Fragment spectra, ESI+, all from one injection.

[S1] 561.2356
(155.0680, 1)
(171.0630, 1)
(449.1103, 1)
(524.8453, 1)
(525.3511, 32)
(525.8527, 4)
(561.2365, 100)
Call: Not annotated. Elutes at 1216 s.

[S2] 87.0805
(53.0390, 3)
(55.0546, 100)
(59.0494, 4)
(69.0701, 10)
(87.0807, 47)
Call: C5H11O+; most likely C5H10O as [M+H]+. No structure assigned. Likely class: Organooxygen compounds. Estimated probability 1.00. Elutes at 1224 s.
Fragment ions: 87.0807 = precursor; 69.0701 = C5H9+; 59.0494 = C3H7O+; 55.0546 = C4H7+
Candidates for C5H10O [M+H]+, with the chance of each: Pentanal, CCCCC=O: 6%; 2-Pentanone, CCCC(C)=O: 5%; Isovaleraldehyde, CC(C)CC=O: 5%; not listed: 84%

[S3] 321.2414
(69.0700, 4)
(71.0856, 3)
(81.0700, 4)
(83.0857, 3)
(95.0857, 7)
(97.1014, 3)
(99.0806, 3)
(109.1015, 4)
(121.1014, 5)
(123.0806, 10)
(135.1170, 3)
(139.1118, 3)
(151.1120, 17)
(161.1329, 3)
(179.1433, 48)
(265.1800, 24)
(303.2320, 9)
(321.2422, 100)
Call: The ion is C20H33O3+. Estimated probability 1.00. Elutes at 1230 s.
Fragment ions: 321.2422 = precursor; 303.2320 = C20H31O2+; 265.1800 = C16H25O3+; 179.1433 = C12H19O+; 161.1329 = C12H17+; 151.1120 = C10H15O+; 139.1118 = C9H15O+; 135.1170 = C10H15+; 123.0806 = C8H11O+; 121.1014 = C9H13+; 109.1015 = C8H13+; 99.0806 = C6H11O+; 97.1014 = C7H13+; 95.0857 = C7H11+; 83.0857 = C6H11+; 81.0700 = C6H9+; 71.0856 = C5H11+; 69.0700 = C5H9+

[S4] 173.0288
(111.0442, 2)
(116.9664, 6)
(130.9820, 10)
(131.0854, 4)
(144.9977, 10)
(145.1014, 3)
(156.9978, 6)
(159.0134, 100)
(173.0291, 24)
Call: Unassigned. Elutes at 1254 s.

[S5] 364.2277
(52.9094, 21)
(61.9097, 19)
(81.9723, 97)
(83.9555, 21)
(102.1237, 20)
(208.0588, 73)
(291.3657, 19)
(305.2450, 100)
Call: No confident match or formula. Elutes at 1257 s.

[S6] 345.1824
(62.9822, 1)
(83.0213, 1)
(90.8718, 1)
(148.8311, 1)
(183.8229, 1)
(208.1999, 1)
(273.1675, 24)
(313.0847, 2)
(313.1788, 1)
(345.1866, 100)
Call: Unassigned. Elutes at 1265 s.

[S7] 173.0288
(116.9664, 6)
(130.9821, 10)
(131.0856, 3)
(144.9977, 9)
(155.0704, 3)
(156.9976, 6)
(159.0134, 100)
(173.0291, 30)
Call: Unknown. Elutes at 1265 s.

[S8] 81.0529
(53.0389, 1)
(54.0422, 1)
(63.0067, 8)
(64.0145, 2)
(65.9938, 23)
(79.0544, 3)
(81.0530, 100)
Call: Not annotated. Elutes at 1271 s.

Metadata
Mass spectrometer: Q Exactive HF
Preparation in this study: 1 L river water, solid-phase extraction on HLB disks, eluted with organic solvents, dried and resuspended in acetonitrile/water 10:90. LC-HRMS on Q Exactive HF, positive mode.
Method: LC-HRMS Q Exactive HF, positive mode
Setting: river, Luxembourg monitoring
Extract: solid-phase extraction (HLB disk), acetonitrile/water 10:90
Material: river surface water
Data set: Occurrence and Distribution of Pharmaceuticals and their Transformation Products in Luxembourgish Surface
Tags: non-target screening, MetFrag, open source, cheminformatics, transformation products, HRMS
